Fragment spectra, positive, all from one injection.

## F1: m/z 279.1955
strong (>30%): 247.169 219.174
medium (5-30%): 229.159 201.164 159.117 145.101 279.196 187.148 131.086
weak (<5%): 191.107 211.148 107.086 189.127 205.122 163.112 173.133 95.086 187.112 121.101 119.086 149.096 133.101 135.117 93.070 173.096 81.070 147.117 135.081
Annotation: Composition C17H27O3+; not identified further. RT 10.3 min.

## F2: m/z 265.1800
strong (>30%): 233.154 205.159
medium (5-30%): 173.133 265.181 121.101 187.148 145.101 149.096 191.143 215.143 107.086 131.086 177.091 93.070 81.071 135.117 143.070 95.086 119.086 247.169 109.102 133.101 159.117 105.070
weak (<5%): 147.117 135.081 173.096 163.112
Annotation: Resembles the [M+H-2H2O]+ spectrum of a known compound (COC(=O)C1=CC(O)C23OOC1CC2(C)CCC3C(C)C, m/z 261.1485); the precursor differs by +H4. That gives C16H25O3+. Treat the relationship as a lead only. RT 10.2 min.

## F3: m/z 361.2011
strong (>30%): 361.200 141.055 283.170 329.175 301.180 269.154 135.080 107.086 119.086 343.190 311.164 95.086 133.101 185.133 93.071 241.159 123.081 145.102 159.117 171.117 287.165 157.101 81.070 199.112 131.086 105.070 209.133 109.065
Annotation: Composition C21H29O5+; not identified further. RT 10.0 min.

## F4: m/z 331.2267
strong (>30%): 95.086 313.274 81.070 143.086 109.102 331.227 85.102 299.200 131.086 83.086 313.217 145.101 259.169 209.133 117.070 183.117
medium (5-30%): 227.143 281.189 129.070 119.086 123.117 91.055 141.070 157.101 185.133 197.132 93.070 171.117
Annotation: Composition C21H31O3+; not identified further. RT 10.6 min.

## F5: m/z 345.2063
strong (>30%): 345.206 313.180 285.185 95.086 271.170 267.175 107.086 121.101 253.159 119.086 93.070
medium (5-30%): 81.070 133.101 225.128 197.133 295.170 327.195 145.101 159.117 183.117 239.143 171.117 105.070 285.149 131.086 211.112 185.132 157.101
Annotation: Composition C21H29O4+; not identified further. RT 10.1 min.

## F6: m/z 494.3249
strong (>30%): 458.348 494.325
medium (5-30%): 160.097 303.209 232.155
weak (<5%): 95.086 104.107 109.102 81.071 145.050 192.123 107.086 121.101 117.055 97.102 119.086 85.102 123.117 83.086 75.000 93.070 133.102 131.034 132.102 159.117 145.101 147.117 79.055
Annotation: Unassigned. RT 10.6 min.

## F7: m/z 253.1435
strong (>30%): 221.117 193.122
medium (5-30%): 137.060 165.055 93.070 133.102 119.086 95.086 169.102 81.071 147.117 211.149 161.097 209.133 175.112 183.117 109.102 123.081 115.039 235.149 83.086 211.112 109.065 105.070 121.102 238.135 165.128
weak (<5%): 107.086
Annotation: Composition C14H21O4+; not identified further. RT 10.6 min.

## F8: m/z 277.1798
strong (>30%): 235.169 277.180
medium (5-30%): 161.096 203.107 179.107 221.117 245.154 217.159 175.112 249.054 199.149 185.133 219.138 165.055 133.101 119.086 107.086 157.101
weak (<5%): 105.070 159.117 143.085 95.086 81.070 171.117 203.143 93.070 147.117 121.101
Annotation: Composition C17H25O3+; not identified further. RT 10.4 min.

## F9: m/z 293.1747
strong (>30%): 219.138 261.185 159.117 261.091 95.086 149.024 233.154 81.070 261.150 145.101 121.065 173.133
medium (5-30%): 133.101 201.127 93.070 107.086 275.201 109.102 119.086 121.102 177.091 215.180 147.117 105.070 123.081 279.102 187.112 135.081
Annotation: Ion C17H25O4+, likely [M+H]+ of C17H24O4; structure open. RT 10.3 min.

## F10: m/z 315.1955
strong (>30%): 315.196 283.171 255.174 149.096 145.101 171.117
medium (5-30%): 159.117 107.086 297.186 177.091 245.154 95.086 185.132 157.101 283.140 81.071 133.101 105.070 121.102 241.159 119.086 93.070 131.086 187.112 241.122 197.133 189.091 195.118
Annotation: Composition C20H27O3+; not identified further. RT 10.3 min.

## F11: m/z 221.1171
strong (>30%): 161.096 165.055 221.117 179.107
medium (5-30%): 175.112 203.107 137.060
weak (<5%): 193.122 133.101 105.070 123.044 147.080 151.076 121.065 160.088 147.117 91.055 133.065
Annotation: Composition C13H17O3+; not identified further. RT 10.3 min.

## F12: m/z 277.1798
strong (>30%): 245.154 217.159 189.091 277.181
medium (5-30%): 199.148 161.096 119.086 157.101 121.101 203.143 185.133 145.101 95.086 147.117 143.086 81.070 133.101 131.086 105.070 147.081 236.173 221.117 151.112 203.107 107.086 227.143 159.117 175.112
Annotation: Composition C17H25O3+; not identified further. RT 10.3 min.

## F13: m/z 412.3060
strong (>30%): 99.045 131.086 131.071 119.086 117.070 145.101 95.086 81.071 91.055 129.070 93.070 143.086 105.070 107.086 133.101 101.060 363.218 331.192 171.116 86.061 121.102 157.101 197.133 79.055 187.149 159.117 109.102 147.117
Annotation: Composition C23H42NO5+; not identified further. RT 10.5 min.

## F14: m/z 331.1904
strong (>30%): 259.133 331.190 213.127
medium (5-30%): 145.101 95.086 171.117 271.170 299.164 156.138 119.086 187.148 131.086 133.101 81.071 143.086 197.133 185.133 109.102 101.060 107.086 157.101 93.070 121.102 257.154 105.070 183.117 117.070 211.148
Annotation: Composition C20H27O4+; not identified further. RT 10.2 min.

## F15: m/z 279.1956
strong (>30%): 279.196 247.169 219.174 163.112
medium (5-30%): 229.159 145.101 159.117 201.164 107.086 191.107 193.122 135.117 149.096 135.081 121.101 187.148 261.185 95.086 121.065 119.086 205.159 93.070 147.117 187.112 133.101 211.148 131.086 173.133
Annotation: Composition C17H27O3+; not identified further. RT 10.1 min.

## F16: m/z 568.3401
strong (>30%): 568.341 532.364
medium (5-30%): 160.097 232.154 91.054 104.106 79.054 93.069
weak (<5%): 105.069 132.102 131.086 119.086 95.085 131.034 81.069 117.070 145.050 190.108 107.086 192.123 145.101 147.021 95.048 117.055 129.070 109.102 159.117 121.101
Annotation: No confident match or formula. RT 10.4 min.

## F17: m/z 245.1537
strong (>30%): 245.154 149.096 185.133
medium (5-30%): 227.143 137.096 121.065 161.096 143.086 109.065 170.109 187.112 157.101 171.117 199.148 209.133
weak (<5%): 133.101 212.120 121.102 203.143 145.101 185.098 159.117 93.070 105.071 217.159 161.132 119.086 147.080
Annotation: Composition C16H21O2+; not identified further. RT 10.2 min.

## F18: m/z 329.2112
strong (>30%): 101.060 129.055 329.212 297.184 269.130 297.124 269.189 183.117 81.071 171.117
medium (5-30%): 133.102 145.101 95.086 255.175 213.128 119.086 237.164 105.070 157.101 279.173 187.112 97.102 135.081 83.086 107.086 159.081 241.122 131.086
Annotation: Composition C21H29O3+; not identified further. RT 10.5 min.

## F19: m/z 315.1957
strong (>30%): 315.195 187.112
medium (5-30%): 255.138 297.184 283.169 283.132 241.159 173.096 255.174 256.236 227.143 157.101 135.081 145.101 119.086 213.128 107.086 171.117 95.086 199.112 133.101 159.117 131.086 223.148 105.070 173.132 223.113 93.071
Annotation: Composition C20H27O3+; not identified further. RT 10.1 min.

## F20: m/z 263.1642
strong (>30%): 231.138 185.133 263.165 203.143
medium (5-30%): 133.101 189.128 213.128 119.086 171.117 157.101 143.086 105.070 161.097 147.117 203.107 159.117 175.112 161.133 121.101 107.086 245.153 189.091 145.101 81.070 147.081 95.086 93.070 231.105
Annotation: Composition C16H23O3+; not identified further. RT 10.0 min.

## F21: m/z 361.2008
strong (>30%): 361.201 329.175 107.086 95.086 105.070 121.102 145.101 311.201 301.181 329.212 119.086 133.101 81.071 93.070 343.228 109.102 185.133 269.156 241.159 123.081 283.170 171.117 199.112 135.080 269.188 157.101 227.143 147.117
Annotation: Composition C21H29O5+; not identified further. RT 10.3 min.

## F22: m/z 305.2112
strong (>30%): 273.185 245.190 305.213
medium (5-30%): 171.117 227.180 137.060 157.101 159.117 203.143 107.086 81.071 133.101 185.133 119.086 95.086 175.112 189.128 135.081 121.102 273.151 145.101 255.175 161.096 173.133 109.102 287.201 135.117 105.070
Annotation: Composition C19H29O3+; not identified further. RT 10.5 min.

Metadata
Source given for the study: environmental samples
Instrument: Q Exactive
Preparation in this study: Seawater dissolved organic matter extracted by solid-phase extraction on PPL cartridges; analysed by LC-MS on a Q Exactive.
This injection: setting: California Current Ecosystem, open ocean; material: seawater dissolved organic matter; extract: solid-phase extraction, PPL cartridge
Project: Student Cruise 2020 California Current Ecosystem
